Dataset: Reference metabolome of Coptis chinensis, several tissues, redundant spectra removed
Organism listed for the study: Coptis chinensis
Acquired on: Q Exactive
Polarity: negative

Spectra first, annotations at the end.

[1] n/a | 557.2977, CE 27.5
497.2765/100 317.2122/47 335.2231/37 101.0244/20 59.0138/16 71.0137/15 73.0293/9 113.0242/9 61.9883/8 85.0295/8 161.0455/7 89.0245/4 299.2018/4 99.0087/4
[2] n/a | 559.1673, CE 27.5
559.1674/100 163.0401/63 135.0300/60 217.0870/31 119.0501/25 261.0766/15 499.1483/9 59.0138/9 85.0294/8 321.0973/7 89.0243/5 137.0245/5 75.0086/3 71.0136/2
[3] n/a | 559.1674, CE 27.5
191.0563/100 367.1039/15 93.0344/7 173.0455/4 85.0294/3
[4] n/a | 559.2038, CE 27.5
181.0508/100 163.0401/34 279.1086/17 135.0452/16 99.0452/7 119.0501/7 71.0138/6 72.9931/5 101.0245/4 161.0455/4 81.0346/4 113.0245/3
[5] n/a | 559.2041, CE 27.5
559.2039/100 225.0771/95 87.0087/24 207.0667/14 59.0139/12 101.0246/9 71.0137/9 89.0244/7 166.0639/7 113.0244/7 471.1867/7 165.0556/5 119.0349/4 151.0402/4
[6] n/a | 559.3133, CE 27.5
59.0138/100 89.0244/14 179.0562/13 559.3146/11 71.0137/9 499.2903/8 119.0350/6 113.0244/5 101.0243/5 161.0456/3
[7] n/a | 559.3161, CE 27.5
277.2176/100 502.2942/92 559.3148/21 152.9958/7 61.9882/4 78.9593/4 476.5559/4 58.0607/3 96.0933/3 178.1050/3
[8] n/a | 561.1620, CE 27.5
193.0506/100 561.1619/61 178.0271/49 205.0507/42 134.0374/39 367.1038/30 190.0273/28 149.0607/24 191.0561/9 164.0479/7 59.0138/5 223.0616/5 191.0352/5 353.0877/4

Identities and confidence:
1 (557.2977): Ion C28H45O11-, likely [M+CH3COO]- of C26H42O9; structure open.
2 (559.1673): Ion formula probably C24H31O15-.
3 (559.1674): Ion C24H31O15-, likely [M-H]- of C24H32O15; structure open.
4 (559.2038): Composition C25H35O14-; not identified further.
5 (559.2041): Ion formula probably C25H35O14-.
6 (559.3133): Composition C28H47O11-; not identified further. Class: Prenol lipids.
7 (559.3161): Not annotated.
8 (561.1620): Composition C27H29O13-; not identified further.
